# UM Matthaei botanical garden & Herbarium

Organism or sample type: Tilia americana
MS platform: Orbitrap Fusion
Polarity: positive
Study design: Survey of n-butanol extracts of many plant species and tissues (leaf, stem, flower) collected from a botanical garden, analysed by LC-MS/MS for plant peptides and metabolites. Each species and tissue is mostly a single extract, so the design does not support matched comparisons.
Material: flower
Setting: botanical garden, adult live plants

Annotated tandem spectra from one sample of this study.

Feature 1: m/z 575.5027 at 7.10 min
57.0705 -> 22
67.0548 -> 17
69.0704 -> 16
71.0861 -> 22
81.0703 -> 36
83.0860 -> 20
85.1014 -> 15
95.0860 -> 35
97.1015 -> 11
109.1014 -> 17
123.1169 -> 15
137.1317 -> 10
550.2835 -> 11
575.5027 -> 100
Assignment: C37H67O4+; most likely C37H68O5 as [M+H-H2O]+. No structure assigned. Likely class: Glycerolipids.
Assigned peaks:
- m/z 57.0705 C4H9+
- m/z 67.0548 C5H7+
- m/z 69.0704 C5H9+
- m/z 71.0861 C5H11+
- m/z 81.0703 C6H9+
- m/z 83.0860 C6H11+
- m/z 85.1014 C6H13+
- m/z 95.0860 C7H11+
- m/z 97.1015 C7H13+
- m/z 109.1014 C8H13+
- m/z 123.1169 C9H15+
- m/z 137.1317 C10H17+
- m/z 575.5027 C37H67O4+ precursor

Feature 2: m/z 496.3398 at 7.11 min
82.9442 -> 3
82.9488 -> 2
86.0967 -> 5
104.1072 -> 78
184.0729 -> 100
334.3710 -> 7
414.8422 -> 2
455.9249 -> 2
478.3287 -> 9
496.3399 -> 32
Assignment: [M+H]+ of LPC 16:0, C24H50NO7P (rule-based lipid annotation). The spectrum gives chain length, not branching or attachment site.
Assigned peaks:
- m/z 86.0967 C5H12N+
- m/z 104.1072 C5H14NO+
- m/z 184.0729 C5H15NO4P+
- m/z 478.3287 C24H49NO6P+ loss of H2O
- m/z 496.3399 C24H51NO7P+ precursor

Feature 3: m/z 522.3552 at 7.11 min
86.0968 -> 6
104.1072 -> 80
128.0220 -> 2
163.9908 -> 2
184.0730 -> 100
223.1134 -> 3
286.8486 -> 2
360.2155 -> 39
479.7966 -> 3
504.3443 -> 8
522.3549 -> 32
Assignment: LPC 18:1, C26H52NO7P, [M+H]+; lysophosphatidylcholine by its class-specific fragments.
Assigned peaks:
- m/z 86.0968 C5H12N+
- m/z 104.1072 C5H14NO+
- m/z 184.0730 C5H15NO4P+
- m/z 360.2155 C14H35NO7P+
- m/z 504.3443 C26H51NO6P+ loss of H2O
- m/z 522.3549 C26H53NO7P+ precursor

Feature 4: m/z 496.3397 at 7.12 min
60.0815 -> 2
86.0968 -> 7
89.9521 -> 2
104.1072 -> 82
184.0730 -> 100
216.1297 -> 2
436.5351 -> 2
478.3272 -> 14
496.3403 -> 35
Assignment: Level 3: LPC 16:0 | C24H50NO7P | [M+H]+. The spectrum gives chain length, not branching or attachment site.
Assigned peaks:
- m/z 86.0968 C5H12N+
- m/z 104.1072 C5H14NO+
- m/z 184.0730 C5H15NO4P+
- m/z 478.3272 C24H49NO6P+ loss of H2O
- m/z 496.3403 C24H51NO7P+ precursor

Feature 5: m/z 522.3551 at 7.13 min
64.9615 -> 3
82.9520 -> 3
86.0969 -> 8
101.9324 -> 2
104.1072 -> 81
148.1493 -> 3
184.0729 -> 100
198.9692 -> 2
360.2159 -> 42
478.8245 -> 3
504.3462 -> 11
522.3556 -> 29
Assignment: [M+H]+ of LPC 18:1, C26H52NO7P (rule-based lipid annotation). The chain is known only by its carbons and double bonds.
Assigned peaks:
- m/z 86.0969 C5H12N+
- m/z 104.1072 C5H14NO+
- m/z 184.0729 C5H15NO4P+
- m/z 360.2159 C14H35NO7P+
- m/z 504.3462 C26H51NO6P+ loss of H2O
- m/z 522.3556 C26H53NO7P+ precursor

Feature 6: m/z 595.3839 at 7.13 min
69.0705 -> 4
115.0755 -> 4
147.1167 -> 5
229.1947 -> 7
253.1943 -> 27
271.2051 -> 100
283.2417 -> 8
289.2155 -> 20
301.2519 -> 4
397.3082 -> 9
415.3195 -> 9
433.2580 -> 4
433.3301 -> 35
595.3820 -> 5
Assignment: C33H55O9+; most likely C33H54O9 as [M+H]+. No structure assigned.
Assigned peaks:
- m/z 69.0705 C5H9+
- m/z 115.0755 C6H11O2+
- m/z 147.1167 C11H15+
- m/z 229.1947 C17H25+
- m/z 253.1943 C19H25+
- m/z 271.2051 C19H27O+
- m/z 283.2417 C21H31+
- m/z 289.2155 C19H29O2+
- m/z 301.2519 C21H33O+
- m/z 415.3195 C27H43O3+
- m/z 433.2580 C25H37O6+
- m/z 433.3301 C27H45O4+
- m/z 595.3820 C33H55O9+ precursor

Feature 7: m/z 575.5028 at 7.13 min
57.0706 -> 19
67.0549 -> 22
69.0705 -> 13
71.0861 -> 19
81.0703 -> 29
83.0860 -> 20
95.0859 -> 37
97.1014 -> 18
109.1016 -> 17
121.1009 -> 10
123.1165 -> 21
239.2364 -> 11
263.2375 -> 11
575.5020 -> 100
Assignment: C37H67O4+; most likely C37H68O5 as [M+H-H2O]+. No structure assigned.
Assigned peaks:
- m/z 57.0706 C4H9+
- m/z 67.0549 C5H7+
- m/z 69.0705 C5H9+
- m/z 71.0861 C5H11+
- m/z 81.0703 C6H9+
- m/z 83.0860 C6H11+
- m/z 95.0859 C7H11+
- m/z 97.1014 C7H13+
- m/z 109.1016 C8H13+
- m/z 121.1009 C9H13+
- m/z 123.1165 C9H15+
- m/z 239.2364 C16H31O+
- m/z 263.2375 C18H31O+
- m/z 575.5020 C37H67O4+ precursor

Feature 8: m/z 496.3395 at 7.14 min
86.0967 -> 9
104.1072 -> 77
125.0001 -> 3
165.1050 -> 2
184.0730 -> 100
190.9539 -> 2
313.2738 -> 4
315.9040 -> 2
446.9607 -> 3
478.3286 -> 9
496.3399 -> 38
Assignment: Level 3: LPC 16:0 | C24H50NO7P | [M+H]+. The spectrum gives chain length, not branching or attachment site.
Assigned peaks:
- m/z 86.0967 C5H12N+
- m/z 104.1072 C5H14NO+
- m/z 184.0730 C5H15NO4P+
- m/z 478.3286 C24H49NO6P+ loss of H2O
- m/z 496.3399 C24H51NO7P+ precursor

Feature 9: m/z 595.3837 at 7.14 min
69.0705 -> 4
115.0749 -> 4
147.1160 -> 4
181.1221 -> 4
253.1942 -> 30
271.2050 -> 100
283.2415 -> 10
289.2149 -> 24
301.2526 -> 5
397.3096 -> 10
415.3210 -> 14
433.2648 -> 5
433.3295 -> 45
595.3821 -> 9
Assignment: C33H55O9+; most likely C33H54O9 as [M+H]+. No structure assigned.
Assigned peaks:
- m/z 69.0705 C5H9+
- m/z 147.1160 C11H15+
- m/z 181.1221 C11H17O2+
- m/z 253.1942 C19H25+
- m/z 271.2050 C19H27O+
- m/z 283.2415 C21H31+
- m/z 301.2526 C21H33O+
- m/z 397.3096 C27H41O2+
- m/z 415.3210 C27H43O3+
- m/z 433.3295 C27H45O4+
- m/z 595.3821 C33H55O9+ precursor

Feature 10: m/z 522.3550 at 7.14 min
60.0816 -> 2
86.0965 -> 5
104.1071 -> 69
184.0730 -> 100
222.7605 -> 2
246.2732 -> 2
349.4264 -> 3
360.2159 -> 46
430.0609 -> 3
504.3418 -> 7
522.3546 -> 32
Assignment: lysophosphatidylcholine; LPC 18:1; C26H52NO7P; [M+H]+. The chain is known only by its carbons and double bonds.
Assigned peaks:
- m/z 86.0965 C5H12N+
- m/z 104.1071 C5H14NO+
- m/z 184.0730 C5H15NO4P+
- m/z 360.2159 C14H35NO7P+
- m/z 522.3546 C26H53NO7P+ precursor

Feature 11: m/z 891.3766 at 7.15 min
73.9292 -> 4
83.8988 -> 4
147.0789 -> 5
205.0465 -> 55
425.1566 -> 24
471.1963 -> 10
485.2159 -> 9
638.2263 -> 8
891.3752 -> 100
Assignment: Unassigned.

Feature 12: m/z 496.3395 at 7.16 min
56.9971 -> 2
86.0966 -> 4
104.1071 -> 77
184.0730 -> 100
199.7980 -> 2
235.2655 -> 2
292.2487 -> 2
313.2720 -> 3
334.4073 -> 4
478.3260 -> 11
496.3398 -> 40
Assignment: LPC 16:0, C24H50NO7P, [M+H]+; lysophosphatidylcholine by its class-specific fragments.
Assigned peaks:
- m/z 86.0966 C5H12N+
- m/z 104.1071 C5H14NO+
- m/z 184.0730 C5H15NO4P+
- m/z 496.3398 C24H51NO7P+ precursor

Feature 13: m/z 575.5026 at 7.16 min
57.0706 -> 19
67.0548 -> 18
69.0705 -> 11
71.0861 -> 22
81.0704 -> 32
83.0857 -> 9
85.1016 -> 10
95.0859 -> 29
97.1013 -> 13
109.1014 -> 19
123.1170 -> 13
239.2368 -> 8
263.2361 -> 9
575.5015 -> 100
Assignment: C37H67O4+; most likely C37H68O5 as [M+H-H2O]+. No structure assigned.
Assigned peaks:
- m/z 57.0706 C4H9+
- m/z 67.0548 C5H7+
- m/z 69.0705 C5H9+
- m/z 71.0861 C5H11+
- m/z 81.0704 C6H9+
- m/z 83.0857 C6H11+
- m/z 85.1016 C6H13+
- m/z 95.0859 C7H11+
- m/z 97.1013 C7H13+
- m/z 109.1014 C8H13+
- m/z 123.1170 C9H15+
- m/z 239.2368 C16H31O+
- m/z 263.2361 C18H31O+
- m/z 575.5015 C37H67O4+ precursor

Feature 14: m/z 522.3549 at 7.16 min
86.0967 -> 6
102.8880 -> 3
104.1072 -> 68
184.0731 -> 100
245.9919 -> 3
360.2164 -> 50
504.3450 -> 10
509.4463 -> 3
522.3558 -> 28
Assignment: lysophosphatidylcholine; LPC 18:1; C26H52NO7P; [M+H]+. The chain is known only by its carbons and double bonds.
Assigned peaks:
- m/z 86.0967 C5H12N+
- m/z 104.1072 C5H14NO+
- m/z 184.0731 C5H15NO4P+
- m/z 360.2164 C14H35NO7P+
- m/z 504.3450 C26H51NO6P+ loss of H2O
- m/z 522.3558 C26H53NO7P+ precursor

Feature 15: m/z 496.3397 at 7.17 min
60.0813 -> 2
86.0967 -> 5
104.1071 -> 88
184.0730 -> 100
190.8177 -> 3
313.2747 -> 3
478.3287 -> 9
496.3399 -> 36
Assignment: lysophosphatidylcholine; LPC 16:0; C24H50NO7P; [M+H]+.
Assigned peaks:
- m/z 86.0967 C5H12N+
- m/z 104.1071 C5H14NO+
- m/z 184.0730 C5H15NO4P+
- m/z 478.3287 C24H49NO6P+ loss of H2O
- m/z 496.3399 C24H51NO7P+ precursor

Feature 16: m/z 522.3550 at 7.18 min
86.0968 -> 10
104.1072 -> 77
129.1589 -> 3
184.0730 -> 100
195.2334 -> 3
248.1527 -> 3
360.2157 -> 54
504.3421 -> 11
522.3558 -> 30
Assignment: Fragments are those of a lysophosphatidylcholine. Mass fits LPC 18:1, C26H52NO7P, as [M+H]+. Double-bond position and branching are not determined.
Assigned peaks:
- m/z 86.0968 C5H12N+
- m/z 104.1072 C5H14NO+
- m/z 184.0730 C5H15NO4P+
- m/z 360.2157 C14H35NO7P+
- m/z 522.3558 C26H53NO7P+ precursor

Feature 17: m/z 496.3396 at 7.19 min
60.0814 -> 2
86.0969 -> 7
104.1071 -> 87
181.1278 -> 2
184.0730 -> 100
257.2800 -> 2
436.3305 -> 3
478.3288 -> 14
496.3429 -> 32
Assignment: Level 3: LPC 16:0 | C24H50NO7P | [M+H]+. Branching and the place of the chain on the backbone are not determined.
Assigned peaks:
- m/z 86.0969 C5H12N+
- m/z 104.1071 C5H14NO+
- m/z 184.0730 C5H15NO4P+
- m/z 478.3288 C24H49NO6P+ loss of H2O
- m/z 496.3429 C24H51NO7P+ precursor

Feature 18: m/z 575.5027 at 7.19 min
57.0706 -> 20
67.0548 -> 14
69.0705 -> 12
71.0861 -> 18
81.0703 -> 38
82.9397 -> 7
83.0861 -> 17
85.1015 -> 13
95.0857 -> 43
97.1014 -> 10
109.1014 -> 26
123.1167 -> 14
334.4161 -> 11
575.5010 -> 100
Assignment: C37H67O4+; most likely C37H68O5 as [M+H-H2O]+. No structure assigned.
Assigned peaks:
- m/z 57.0706 C4H9+
- m/z 67.0548 C5H7+
- m/z 69.0705 C5H9+
- m/z 71.0861 C5H11+
- m/z 81.0703 C6H9+
- m/z 83.0861 C6H11+
- m/z 85.1015 C6H13+
- m/z 95.0857 C7H11+
- m/z 97.1014 C7H13+
- m/z 109.1014 C8H13+
- m/z 123.1167 C9H15+
- m/z 575.5010 C37H67O4+ precursor

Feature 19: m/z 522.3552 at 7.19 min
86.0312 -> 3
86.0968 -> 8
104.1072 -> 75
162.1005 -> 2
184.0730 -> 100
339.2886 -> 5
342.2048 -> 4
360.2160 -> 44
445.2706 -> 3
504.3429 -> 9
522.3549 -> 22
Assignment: [M+H]+ of LPC 18:1, C26H52NO7P (rule-based lipid annotation). Double-bond position and branching are not determined.
Assigned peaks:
- m/z 86.0968 C5H12N+
- m/z 104.1072 C5H14NO+
- m/z 184.0730 C5H15NO4P+
- m/z 339.2886 C21H39O3+
- m/z 360.2160 C14H35NO7P+
- m/z 504.3429 C26H51NO6P+ loss of H2O
- m/z 522.3549 C26H53NO7P+ precursor

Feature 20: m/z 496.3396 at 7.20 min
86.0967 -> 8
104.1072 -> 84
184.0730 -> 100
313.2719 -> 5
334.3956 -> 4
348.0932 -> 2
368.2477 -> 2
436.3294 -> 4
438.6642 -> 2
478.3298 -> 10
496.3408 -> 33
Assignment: Level 3: LPC 16:0 | C24H50NO7P | [M+H]+.
Assigned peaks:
- m/z 86.0967 C5H12N+
- m/z 104.1072 C5H14NO+
- m/z 184.0730 C5H15NO4P+
- m/z 478.3298 C24H49NO6P+ loss of H2O
- m/z 496.3408 C24H51NO7P+ precursor

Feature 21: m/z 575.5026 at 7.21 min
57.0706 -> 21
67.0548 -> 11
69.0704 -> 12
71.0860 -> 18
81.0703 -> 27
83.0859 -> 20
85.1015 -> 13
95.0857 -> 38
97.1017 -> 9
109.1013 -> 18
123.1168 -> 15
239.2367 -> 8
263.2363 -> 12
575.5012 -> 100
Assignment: C37H67O4+; most likely C37H68O5 as [M+H-H2O]+. No structure assigned. Likely class: Glycerolipids.
Assigned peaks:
- m/z 57.0706 C4H9+
- m/z 67.0548 C5H7+
- m/z 69.0704 C5H9+
- m/z 71.0860 C5H11+
- m/z 81.0703 C6H9+
- m/z 83.0859 C6H11+
- m/z 85.1015 C6H13+
- m/z 95.0857 C7H11+
- m/z 97.1017 C7H13+
- m/z 109.1013 C8H13+
- m/z 123.1168 C9H15+
- m/z 239.2367 C16H31O+
- m/z 263.2363 C18H31O+
- m/z 575.5012 C37H67O4+ precursor

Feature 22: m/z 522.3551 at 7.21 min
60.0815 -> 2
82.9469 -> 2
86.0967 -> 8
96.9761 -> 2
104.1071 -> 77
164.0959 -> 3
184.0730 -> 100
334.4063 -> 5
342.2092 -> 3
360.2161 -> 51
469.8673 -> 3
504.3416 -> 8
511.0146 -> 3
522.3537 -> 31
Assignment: LPC 18:1, C26H52NO7P, [M+H]+; lysophosphatidylcholine by its class-specific fragments.
Assigned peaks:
- m/z 86.0967 C5H12N+
- m/z 104.1071 C5H14NO+
- m/z 184.0730 C5H15NO4P+
- m/z 360.2161 C14H35NO7P+
- m/z 522.3537 C26H53NO7P+ precursor

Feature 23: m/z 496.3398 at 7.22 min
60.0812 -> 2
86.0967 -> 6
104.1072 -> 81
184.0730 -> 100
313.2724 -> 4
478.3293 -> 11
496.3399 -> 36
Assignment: lysophosphatidylcholine; LPC 16:0; C24H50NO7P; [M+H]+.
Assigned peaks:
- m/z 86.0967 C5H12N+
- m/z 104.1072 C5H14NO+
- m/z 184.0730 C5H15NO4P+
- m/z 478.3293 C24H49NO6P+ loss of H2O
- m/z 496.3399 C24H51NO7P+ precursor

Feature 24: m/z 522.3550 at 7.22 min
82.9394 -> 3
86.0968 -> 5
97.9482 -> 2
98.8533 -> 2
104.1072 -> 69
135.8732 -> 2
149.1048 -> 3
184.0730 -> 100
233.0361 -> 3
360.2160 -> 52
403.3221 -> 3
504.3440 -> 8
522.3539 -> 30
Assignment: [M+H]+ of LPC 18:1, C26H52NO7P (rule-based lipid annotation). Double-bond position and branching are not determined.
Assigned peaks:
- m/z 86.0968 C5H12N+
- m/z 104.1072 C5H14NO+
- m/z 184.0730 C5H15NO4P+
- m/z 360.2160 C14H35NO7P+
- m/z 504.3440 C26H51NO6P+ loss of H2O
- m/z 522.3539 C26H53NO7P+ precursor

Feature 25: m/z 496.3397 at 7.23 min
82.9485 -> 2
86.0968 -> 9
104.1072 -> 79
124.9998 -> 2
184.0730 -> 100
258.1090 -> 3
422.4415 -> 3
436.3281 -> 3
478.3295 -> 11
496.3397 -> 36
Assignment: Lipid: LPC 16:0 (C24H50NO7P, [M+H]+).
Assigned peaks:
- m/z 86.0968 C5H12N+
- m/z 104.1072 C5H14NO+
- m/z 184.0730 C5H15NO4P+
- m/z 478.3295 C24H49NO6P+ loss of H2O
- m/z 496.3397 C24H51NO7P+ precursor

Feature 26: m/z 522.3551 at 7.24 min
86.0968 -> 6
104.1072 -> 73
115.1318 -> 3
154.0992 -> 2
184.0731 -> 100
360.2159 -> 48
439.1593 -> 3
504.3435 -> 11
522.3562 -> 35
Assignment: Level 3: LPC 18:1 | C26H52NO7P | [M+H]+. Double-bond position and branching are not determined.
Assigned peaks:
- m/z 86.0968 C5H12N+
- m/z 104.1072 C5H14NO+
- m/z 184.0731 C5H15NO4P+
- m/z 360.2159 C14H35NO7P+
- m/z 504.3435 C26H51NO6P+ loss of H2O
- m/z 522.3562 C26H53NO7P+ precursor

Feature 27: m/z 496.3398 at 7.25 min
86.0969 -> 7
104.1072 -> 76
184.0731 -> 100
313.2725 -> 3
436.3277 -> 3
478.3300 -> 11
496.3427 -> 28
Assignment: lysophosphatidylcholine; LPC 16:0; C24H50NO7P; [M+H]+.
Assigned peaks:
- m/z 86.0969 C5H12N+
- m/z 104.1072 C5H14NO+
- m/z 184.0731 C5H15NO4P+
- m/z 478.3300 C24H49NO6P+ loss of H2O
- m/z 496.3427 C24H51NO7P+ precursor

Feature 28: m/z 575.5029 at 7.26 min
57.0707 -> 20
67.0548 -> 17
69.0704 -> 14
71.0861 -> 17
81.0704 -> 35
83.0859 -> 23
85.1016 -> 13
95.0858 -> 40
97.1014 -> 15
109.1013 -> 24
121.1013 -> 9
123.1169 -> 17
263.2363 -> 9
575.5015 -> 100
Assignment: Ion formula C37H67O4+; adduct and structure open.
Assigned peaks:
- m/z 57.0707 C4H9+
- m/z 67.0548 C5H7+
- m/z 69.0704 C5H9+
- m/z 71.0861 C5H11+
- m/z 81.0704 C6H9+
- m/z 83.0859 C6H11+
- m/z 85.1016 C6H13+
- m/z 95.0858 C7H11+
- m/z 97.1014 C7H13+
- m/z 109.1013 C8H13+
- m/z 121.1013 C9H13+
- m/z 123.1169 C9H15+
- m/z 263.2363 C18H31O+
- m/z 575.5015 C37H67O4+ precursor

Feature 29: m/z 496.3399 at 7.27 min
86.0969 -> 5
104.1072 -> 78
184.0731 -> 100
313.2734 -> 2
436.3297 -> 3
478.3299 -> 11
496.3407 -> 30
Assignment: lysophosphatidylcholine; LPC 16:0; C24H50NO7P; [M+H]+.
Assigned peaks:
- m/z 86.0969 C5H12N+
- m/z 104.1072 C5H14NO+
- m/z 184.0731 C5H15NO4P+
- m/z 478.3299 C24H49NO6P+ loss of H2O
- m/z 496.3407 C24H51NO7P+ precursor

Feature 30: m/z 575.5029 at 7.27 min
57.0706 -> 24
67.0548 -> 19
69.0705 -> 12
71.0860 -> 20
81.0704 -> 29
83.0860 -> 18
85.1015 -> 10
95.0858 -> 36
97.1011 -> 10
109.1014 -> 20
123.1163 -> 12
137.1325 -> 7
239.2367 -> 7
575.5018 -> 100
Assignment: Ion formula C37H67O4+; adduct and structure open.
Assigned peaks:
- m/z 57.0706 C4H9+
- m/z 67.0548 C5H7+
- m/z 69.0705 C5H9+
- m/z 71.0860 C5H11+
- m/z 81.0704 C6H9+
- m/z 83.0860 C6H11+
- m/z 85.1015 C6H13+
- m/z 95.0858 C7H11+
- m/z 97.1011 C7H13+
- m/z 109.1014 C8H13+
- m/z 123.1163 C9H15+
- m/z 137.1325 C10H17+
- m/z 239.2367 C16H31O+
- m/z 575.5018 C37H67O4+ precursor

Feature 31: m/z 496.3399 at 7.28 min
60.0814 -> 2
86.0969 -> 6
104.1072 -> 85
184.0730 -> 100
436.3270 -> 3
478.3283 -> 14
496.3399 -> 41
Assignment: [M+H]+ of LPC 16:0, C24H50NO7P (rule-based lipid annotation). Branching and the place of the chain on the backbone are not determined.
Assigned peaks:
- m/z 86.0969 C5H12N+
- m/z 104.1072 C5H14NO+
- m/z 184.0730 C5H15NO4P+
- m/z 478.3283 C24H49NO6P+ loss of H2O
- m/z 496.3399 C24H51NO7P+ precursor

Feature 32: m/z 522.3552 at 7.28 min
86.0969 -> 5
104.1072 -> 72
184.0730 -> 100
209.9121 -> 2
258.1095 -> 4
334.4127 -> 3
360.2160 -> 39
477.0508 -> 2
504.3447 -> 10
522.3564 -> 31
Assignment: Lipid: LPC 18:1 (C26H52NO7P, [M+H]+).
Assigned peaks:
- m/z 86.0969 C5H12N+
- m/z 104.1072 C5H14NO+
- m/z 184.0730 C5H15NO4P+
- m/z 360.2160 C14H35NO7P+
- m/z 504.3447 C26H51NO6P+ loss of H2O
- m/z 522.3564 C26H53NO7P+ precursor

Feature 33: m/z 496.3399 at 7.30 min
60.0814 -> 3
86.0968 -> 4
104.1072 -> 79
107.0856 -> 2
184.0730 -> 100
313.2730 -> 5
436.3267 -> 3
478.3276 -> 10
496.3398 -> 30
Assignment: Lipid: LPC 16:0 (C24H50NO7P, [M+H]+). Branching and the place of the chain on the backbone are not determined.
Assigned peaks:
- m/z 86.0968 C5H12N+
- m/z 104.1072 C5H14NO+
- m/z 184.0730 C5H15NO4P+
- m/z 313.2730 C19H37O3+
- m/z 478.3276 C24H49NO6P+ loss of H2O
- m/z 496.3398 C24H51NO7P+ precursor
